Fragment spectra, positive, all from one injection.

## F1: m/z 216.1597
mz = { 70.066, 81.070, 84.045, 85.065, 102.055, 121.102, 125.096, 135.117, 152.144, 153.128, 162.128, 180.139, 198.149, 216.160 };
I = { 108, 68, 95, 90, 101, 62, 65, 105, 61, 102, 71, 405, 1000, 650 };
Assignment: Likely formula C11H21NO3 ([M+H]+, ion C11H22NO3+). Confidence 0.92. Retention 2.2 min.
Peak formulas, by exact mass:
70.066: C4H8N+
81.070: C6H9+
84.045: C4H6NO+
85.065: C5H9O+
102.055: C4H8NO2+
121.102: C9H13+ (loss of C2H9NO3)
125.096: C8H13O+ (loss of C3H9NO2)
135.117: C10H15+ (loss of CH7NO3)
152.144: C10H18N+ (loss of CH2O2 + H2O)
153.128: C10H17O+ (loss of CH5NO2)
162.128: C11H16N+ (loss of 3 H2O)
180.139: C11H18NO+ (loss of 2 H2O)
198.149: C11H20NO2+ (loss of H2O)
216.160: C11H22NO3+ (precursor)

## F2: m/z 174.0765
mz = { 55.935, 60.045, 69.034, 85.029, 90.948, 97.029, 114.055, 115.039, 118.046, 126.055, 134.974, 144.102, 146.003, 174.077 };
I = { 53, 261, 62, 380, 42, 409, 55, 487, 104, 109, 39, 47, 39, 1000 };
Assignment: Composition C7H12NO4+; not identified further. Confidence 0.99. Retention 0.7 min.
Possible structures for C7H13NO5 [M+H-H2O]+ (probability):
27% CC(=O)NC1OC(CO)C(O)C1O
73% something else
Peak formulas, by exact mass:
60.045: C2H6NO+
69.034: C4H5O+
85.029: C4H5O2+ (loss of C3H7NO2)
97.029: C5H5O2+ (loss of C2H7NO2)
114.055: C5H8NO2+ (loss of C2H4O2)
115.039: C5H7O3+ (loss of C2H5NO)
126.055: C6H8NO2+ (loss of CH4O2)
174.077: C7H12NO4+ (precursor)

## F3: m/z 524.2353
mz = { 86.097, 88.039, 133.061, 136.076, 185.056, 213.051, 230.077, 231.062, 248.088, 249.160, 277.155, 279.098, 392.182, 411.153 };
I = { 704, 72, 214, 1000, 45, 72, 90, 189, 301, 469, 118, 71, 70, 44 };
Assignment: Likely formula C23H33N5O9 ([M+H]+, ion C23H34N5O9+). Class: Polypeptides. Confidence 0.98. Retention 0.6 min.
Peak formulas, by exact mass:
86.097: C5H12N+
88.039: C3H6NO2+
133.061: C4H9N2O3+
136.076: C8H10NO+
185.056: C7H9N2O4+
213.051: C8H9N2O5+
230.077: C8H12N3O5+
231.062: C8H11N2O6+
248.088: C8H14N3O6+
249.160: C14H21N2O2+
277.155: C15H21N2O3+
279.098: C13H15N2O5+
392.182: C19H26N3O6+
411.153: C17H23N4O8+

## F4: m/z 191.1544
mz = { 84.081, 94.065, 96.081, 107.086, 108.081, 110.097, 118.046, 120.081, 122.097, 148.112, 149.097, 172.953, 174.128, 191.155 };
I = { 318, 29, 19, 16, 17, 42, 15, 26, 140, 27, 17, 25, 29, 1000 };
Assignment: Composition C12H19N2+; not identified further. Confidence 0.92. Retention 0.9 min.
Peak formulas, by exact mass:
84.081: C5H10N+
94.065: C6H8N+ (loss of C6H11N)
96.081: C6H10N+ (loss of C6H9N)
107.086: C8H11+ (loss of C4H8N2)
108.081: C7H10N+ (loss of C5H9N)
110.097: C7H12N+ (loss of C5H7N)
120.081: C8H10N+ (loss of C4H9N)
122.097: C8H12N+ (loss of C4H7N)
148.112: C10H14N+ (loss of C2H5N)
174.128: C12H16N+ (loss of NH3)
191.155: C12H19N2+ (precursor)

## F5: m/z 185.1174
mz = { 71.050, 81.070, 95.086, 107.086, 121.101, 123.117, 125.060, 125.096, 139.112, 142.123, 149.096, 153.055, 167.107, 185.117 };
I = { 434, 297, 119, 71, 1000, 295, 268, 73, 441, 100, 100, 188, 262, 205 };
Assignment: Composition C10H17O3+; not identified further. Confidence 1.00. Retention 2.4 min.
Peak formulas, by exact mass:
71.050: C4H7O+
81.070: C6H9+
95.086: C7H11+ (loss of C3H6O3)
107.086: C8H11+ (loss of C2H6O3)
121.101: C9H13+ (loss of CH2O2 + H2O)
123.117: C9H15+ (loss of CH2O3)
125.060: C7H9O2+ (loss of C3H8O)
125.096: C8H13O+ (loss of C2H4O2)
139.112: C9H15O+ (loss of CH2O2)
149.096: C10H13O+ (loss of 2 H2O)
167.107: C10H15O2+ (loss of H2O)
185.117: C10H17O3+ (precursor)

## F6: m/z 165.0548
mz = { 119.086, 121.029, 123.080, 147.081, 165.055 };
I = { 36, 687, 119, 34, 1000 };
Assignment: Composition C9H9O3+; not identified further. Confidence 0.97. Retention 2.6 min.
Peak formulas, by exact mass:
121.029: C7H5O2+ (loss of C2H4O)
165.055: C9H9O3+ (precursor)

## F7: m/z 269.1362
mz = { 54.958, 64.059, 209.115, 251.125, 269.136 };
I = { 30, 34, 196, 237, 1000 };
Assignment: Composition C12H22NaO5+; not identified further. Confidence 0.97. Retention 1.7 min.
Peak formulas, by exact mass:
209.115: C10H18NaO3+ (loss of C2H4O2)
251.125: C12H20NaO4+ (loss of H2O)
269.136: C12H22NaO5+ (precursor)

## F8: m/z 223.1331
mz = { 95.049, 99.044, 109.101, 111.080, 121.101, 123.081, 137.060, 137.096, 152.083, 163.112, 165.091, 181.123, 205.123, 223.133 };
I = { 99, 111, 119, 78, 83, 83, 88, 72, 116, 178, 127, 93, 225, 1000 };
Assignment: Likely formula C13H18O3 ([M+H]+, ion C13H19O3+). Confidence 0.81. Retention 2.6 min.
Peak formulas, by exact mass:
95.049: C6H7O+
99.044: C5H7O2+
109.101: C8H13+
111.080: C7H11O+
121.101: C9H13+
123.081: C8H11O+
137.060: C8H9O2+ (loss of C5H10O)
137.096: C9H13O+ (loss of C4H6O2)
152.083: C9H12O2+•
163.112: C11H15O+ (loss of C2H4O2)
165.091: C10H13O2+ (loss of C3H6O)
181.123: C11H17O2+ (loss of C2H2O)
205.123: C13H17O2+ (loss of H2O)
223.133: C13H19O3+ (precursor)

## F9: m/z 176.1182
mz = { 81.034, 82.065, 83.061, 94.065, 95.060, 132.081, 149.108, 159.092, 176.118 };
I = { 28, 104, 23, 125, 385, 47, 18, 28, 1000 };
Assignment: Composition C10H14N3+; not identified further. Confidence 1.00. Retention 0.6 min.
Peak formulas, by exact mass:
82.065: C5H8N+ (loss of C5H6N2)
83.061: C4H7N2+ (loss of C6H7N)
94.065: C6H8N+ (loss of C4H6N2)
95.060: C5H7N2+ (loss of C5H7N)
132.081: C9H10N+ (loss of CH4N2)
149.108: C9H13N2+ (loss of HCN)
159.092: C10H11N2+ (loss of NH3)
176.118: C10H14N3+ (precursor)

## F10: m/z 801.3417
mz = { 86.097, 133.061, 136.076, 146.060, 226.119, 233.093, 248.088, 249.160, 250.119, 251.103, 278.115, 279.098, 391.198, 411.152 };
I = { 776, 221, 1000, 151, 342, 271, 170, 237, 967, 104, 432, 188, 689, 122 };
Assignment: Likely formula C36H48N8O13 ([M+H]+, ion C36H49N8O13+). Confidence 0.97. Retention 2.4 min.
Peak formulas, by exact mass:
86.097: C5H12N+
133.061: C4H9N2O3+
136.076: C8H10NO+
146.060: C9H8NO+
226.119: C10H16N3O3+
233.093: C12H13N2O3+
248.088: C8H14N3O6+
249.160: C14H21N2O2+
250.119: C12H16N3O3+
251.103: C12H15N2O4+
278.115: C14H12N7+
279.098: C13H15N2O5+

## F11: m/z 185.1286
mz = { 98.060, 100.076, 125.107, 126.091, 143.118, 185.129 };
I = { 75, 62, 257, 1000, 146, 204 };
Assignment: Composition C9H17N2O2+; not identified further. Confidence 1.00. Retention 0.6 min.
Peak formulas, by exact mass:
98.060: C5H8NO+ (loss of C4H9NO)
100.076: C5H10NO+ (loss of C4H7NO)
125.107: C7H13N2+ (loss of C2H4O2)
126.091: C7H12NO+ (loss of C2H5NO)
143.118: C7H15N2O+ (loss of C2H2O)
185.129: C9H17N2O2+ (precursor)

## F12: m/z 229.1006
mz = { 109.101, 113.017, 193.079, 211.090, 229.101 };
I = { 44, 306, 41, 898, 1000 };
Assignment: Likely formula C10H16N2O2S ([M+H]+, ion C10H17N2O2S+). Confidence 0.99. Retention 2.4 min.
Possible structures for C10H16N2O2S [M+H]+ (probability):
12% Nc1nc(CCCCCCC(=O)O)cs1 (in silico)
88% something else
Peak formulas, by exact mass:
109.101: C8H13+
113.017: C4H5N2S+
193.079: C10H13N2S+ (loss of 2 H2O)
211.090: C10H15N2OS+ (loss of H2O)
229.101: C10H17N2O2S+ (precursor)

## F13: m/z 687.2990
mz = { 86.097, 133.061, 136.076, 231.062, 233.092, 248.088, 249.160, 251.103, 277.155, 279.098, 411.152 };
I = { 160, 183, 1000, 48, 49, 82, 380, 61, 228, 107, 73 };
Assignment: Likely formula C32H42N6O11 ([M+H]+, ion C32H43N6O11+). Confidence 1.00. Retention 2.3 min.
Possible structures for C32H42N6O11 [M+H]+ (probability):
30% CC(C)CC(NC(=O)C(N)Cc1ccc(O)cc1)C(=O)NC(Cc1ccc(O)cc1)C(=O)NC(CC(=O)O)C(=O)NC(CC(N)=O)C(=O)O
5% CCC(C)C(NC(=O)C(N)Cc1ccc(O)cc1)C(=O)NC(Cc1ccc(O)cc1)C(=O)NC(CC(=O)O)C(=O)NC(CC(N)=O)C(=O)O (in silico)
65% something else
Peak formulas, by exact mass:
86.097: C5H12N+
133.061: C4H9N2O3+
136.076: C8H10NO+
231.062: C8H11N2O6+
233.092: C12H13N2O3+
248.088: C8H14N3O6+
249.160: C14H21N2O2+
277.155: C15H21N2O3+
279.098: C13H15N2O5+
411.152: C17H23N4O8+

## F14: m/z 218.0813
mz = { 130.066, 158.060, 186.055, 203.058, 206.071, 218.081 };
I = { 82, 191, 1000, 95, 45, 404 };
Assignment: Likely formula C12H11NO3 ([M+H]+, ion C12H12NO3+). Confidence 0.87. Retention 0.8 min.
Peak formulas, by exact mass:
130.066: C9H8N+ (loss of C3H4O3)
158.060: C10H8NO+ (loss of C2H4O2)
186.055: C11H8NO2+ (loss of CH4O)
218.081: C12H12NO3+ (precursor)

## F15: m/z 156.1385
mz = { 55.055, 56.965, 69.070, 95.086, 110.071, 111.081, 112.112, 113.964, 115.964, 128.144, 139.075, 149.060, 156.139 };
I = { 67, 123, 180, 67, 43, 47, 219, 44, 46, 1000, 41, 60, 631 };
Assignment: Composition C9H18NO+; not identified further. Confidence 0.99. Retention 1.9 min.
Peak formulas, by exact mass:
55.055: C4H7+
69.070: C5H9+ (loss of C4H9NO)
95.086: C7H11+ (loss of C2H7NO)
111.081: C7H11O+ (loss of C2H7N)
112.112: C7H14N+ (loss of C2H4O)
128.144: C8H18N+ (loss of CO)
156.139: C9H18NO+ (precursor)

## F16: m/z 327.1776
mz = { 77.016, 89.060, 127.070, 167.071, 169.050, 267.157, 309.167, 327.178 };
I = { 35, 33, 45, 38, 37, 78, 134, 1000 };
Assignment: Likely formula C15H28O6 ([M+Na]+, ion C15H28NaO6+). Confidence 0.95. Retention 1.9 min.
Peak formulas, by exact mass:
89.060: C4H9O2+
167.071: C9H11O3+
169.050: C8H9O4+
267.157: C13H24NaO4+ (loss of C2H4O2)
309.167: C15H26NaO5+ (loss of H2O)
327.178: C15H28NaO6+ (precursor)

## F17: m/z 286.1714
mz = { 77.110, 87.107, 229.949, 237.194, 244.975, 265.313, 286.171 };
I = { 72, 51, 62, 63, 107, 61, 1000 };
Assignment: Unassigned. Retention 1.4 min.

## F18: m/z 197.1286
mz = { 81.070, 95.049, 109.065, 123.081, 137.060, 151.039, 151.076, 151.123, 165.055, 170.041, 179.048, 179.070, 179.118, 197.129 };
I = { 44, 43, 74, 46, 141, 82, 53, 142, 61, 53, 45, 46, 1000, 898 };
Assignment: Composition C10H17N2O2+; not identified further. Confidence 1.00. Retention 0.7 min.
Peak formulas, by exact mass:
81.070: C6H9+
95.049: C6H7O+
109.065: C7H9O+ (loss of C3H8N2O)
123.081: C8H11O+ (loss of C2H6N2O)
137.060: C8H9O2+ (loss of C2H8N2)
151.076: C9H11O2+ (loss of CH6N2)
151.123: C9H15N2+ (loss of CH2O2)
179.118: C10H15N2O+ (loss of H2O)
197.129: C10H17N2O2+ (precursor)

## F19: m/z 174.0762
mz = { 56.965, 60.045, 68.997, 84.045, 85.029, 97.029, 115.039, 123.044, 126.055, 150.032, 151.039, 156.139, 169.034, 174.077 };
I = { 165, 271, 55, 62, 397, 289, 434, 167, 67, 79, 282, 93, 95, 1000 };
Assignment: Composition C7H12NO4+; not identified further. Confidence 0.99. Retention 1.4 min.
Possible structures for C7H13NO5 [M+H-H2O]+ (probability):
27% CC(=O)NC1OC(CO)C(O)C1O
73% something else
Peak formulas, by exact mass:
60.045: C2H6NO+
68.997: C3HO2+
84.045: C4H6NO+ (loss of C3H6O3)
85.029: C4H5O2+ (loss of C3H7NO2)
97.029: C5H5O2+ (loss of C2H7NO2)
115.039: C5H7O3+ (loss of C2H5NO)
126.055: C6H8NO2+ (loss of CH4O2)
174.077: C7H12NO4+ (precursor)

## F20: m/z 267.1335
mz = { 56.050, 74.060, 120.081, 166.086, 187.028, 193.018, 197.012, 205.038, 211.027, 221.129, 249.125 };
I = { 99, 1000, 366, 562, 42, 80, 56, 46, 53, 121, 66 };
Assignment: [M+H]+, C13H18N2O4, CC(O)C(N)C(=O)NC(Cc1ccccc1)C(=O)O, H-Thr-Phe-OH [level 2]. Retention 0.8 min.
Peak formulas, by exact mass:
56.050: C3H6N+
74.060: C3H8NO+
120.081: C8H10N+ phenylalanine immonium
166.086: C9H12NO2+ (piece *NC(Cc1ccccc1)C(=O)O)
221.129: C12H17N2O2+ (loss of CH2O2)
249.125: C13H17N2O3+ (loss of H2O)

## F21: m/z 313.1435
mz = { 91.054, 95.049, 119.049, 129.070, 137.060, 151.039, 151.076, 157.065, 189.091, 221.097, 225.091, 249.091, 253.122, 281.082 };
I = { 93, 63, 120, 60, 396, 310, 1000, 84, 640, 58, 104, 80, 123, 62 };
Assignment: Composition C19H21O4+; not identified further. Confidence 1.00. Retention 2.6 min.
Peak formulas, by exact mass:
91.054: C7H7+
95.049: C6H7O+
119.049: C8H7O+
129.070: C10H9+
137.060: C8H9O2+
151.039: C8H7O3+
151.076: C9H11O2+
157.065: C11H9O+
189.091: C12H13O2+
221.097: C16H13O+ (loss of C3H8O3)
225.091: C15H13O2+ (loss of C4H8O2)
249.091: C17H13O2+ (loss of C2H8O2)
253.122: C17H17O2+ (loss of C2H4O2)

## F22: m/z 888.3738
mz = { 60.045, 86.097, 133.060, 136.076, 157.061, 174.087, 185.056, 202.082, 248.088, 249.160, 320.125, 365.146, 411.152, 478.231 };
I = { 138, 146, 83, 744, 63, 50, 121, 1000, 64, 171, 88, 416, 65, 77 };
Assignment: Likely formula C39H53N9O15 ([M+H]+, ion C39H54N9O15+). Confidence 0.91. Retention 2.4 min.
Peak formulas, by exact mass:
60.045: C2H6NO+
86.097: C5H12N+
133.060: C4H9N2O3+
136.076: C8H10NO+
157.061: C6H9N2O3+
174.087: C6H12N3O3+
185.056: C7H9N2O4+
202.082: C7H12N3O4+
248.088: C8H14N3O6+
249.160: C14H21N2O2+
320.125: C15H18N3O5+

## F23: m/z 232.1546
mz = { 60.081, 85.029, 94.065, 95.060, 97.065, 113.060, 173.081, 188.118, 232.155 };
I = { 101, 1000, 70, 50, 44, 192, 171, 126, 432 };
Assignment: Composition C11H22NO4+; not identified further. Class: Fatty Acyls. Confidence 1.00. Retention 0.6 min.
Peak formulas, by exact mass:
60.081: C3H10N+
85.029: C4H5O2+
94.065: C6H8N+
97.065: C6H9O+
113.060: C6H9O2+
173.081: C8H13O4+ (loss of C3H9N)
232.155: C11H22NO4+ (precursor)

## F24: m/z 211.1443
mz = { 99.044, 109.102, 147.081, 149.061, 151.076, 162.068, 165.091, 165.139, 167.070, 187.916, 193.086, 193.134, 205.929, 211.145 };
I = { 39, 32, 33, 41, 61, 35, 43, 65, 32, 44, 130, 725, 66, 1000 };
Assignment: Composition C11H19N2O2+; not identified further. Confidence 1.00. Retention 1.4 min.
Peak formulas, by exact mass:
99.044: C5H7O2+
109.102: C8H13+
147.081: C10H11O+ (loss of CH8N2O)
151.076: C9H11O2+ (loss of C2H8N2)
165.091: C10H13O2+ (loss of CH6N2)
165.139: C10H17N2+ (loss of CH2O2)
193.134: C11H17N2O+ (loss of H2O)
211.145: C11H19N2O2+ (precursor)

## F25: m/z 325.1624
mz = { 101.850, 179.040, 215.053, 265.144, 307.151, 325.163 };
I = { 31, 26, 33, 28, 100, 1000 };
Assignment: Composition C15H26NaO6+; not identified further. Confidence 0.98. Retention 1.7 min.
Peak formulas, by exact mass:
215.053: C7H12NaO6+
265.144: C15H21O4+ (loss of H5NaO2)
307.151: C15H24NaO5+ (loss of H2O)
325.163: C15H26NaO6+ (precursor)

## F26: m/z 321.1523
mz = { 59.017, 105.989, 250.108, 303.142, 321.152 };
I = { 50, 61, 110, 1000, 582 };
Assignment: Composition C12H26NaO8+; not identified further. Confidence 0.92. Retention 0.8 min.
Peak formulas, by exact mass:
303.142: C12H24NaO7+ (loss of H2O)
321.152: C12H26NaO8+ (precursor)

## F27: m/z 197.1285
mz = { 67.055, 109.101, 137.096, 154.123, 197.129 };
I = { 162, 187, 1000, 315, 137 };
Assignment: Composition C10H17N2O2+; not identified further. Confidence 1.00. Retention 2.5 min.
Peak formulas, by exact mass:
67.055: C5H7+
109.101: C8H13+ (loss of C2H4N2O2)
137.096: C9H13O+ (loss of CH4N2O)
154.123: C9H16NO+ (loss of HNCO)
197.129: C10H17N2O2+ (precursor)

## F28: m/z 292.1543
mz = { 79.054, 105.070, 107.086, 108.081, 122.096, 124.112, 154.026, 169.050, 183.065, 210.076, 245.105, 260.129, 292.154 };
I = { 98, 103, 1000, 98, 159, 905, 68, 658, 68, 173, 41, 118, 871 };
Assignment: Composition C16H22NO4+; not identified further. Confidence 0.99. Retention 2.5 min.
Peak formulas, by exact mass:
79.054: C6H7+
105.070: C8H9+
107.086: C8H11+
108.081: C7H10N+
122.096: C8H12N+
124.112: C8H14N+
169.050: C8H9O4+
183.065: C9H11O4+
210.076: C10H12NO4+ (loss of C6H10)
260.129: C15H18NO3+ (loss of CH4O)
292.154: C16H22NO4+ (precursor)

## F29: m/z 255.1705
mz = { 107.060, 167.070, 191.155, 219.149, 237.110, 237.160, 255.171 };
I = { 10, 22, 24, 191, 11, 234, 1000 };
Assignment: Likely formula C13H22N2O3 ([M+H]+, ion C13H23N2O3+). Confidence 0.72. Retention 2.1 min.
Possible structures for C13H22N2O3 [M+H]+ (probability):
11% O=C(O)CCCCCCCCC(O)c1cnc[nH]1 (in silico)
89% something else
Peak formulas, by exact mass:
107.060: C6H7N2+
167.070: C9H11O3+ (loss of C4H12N2)
191.155: C12H19N2+ (loss of CH2O2 + H2O)
219.149: C13H19N2O+ (loss of 2 H2O)
237.160: C13H21N2O2+ (loss of H2O)
255.171: C13H23N2O3+ (precursor)

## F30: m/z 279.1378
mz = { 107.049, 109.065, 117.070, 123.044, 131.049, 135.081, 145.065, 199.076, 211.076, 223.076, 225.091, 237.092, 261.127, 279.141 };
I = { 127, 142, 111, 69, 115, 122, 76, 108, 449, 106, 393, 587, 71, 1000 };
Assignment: No annotation. Retention 2.6 min.

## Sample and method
Sample origin: Homo sapiens
Acquired on: Q Exactive
Preparation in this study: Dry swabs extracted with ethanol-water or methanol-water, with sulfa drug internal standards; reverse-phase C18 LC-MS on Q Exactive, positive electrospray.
Time: day 14
Treatment: bacteriophage therapy with antibiotics
Material: saliva swab
Clinical group: Staphylococcus aureus device infection
Method: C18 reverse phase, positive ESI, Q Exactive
Extract: methanol-water (4:1)
Dataset: Bacteriophage
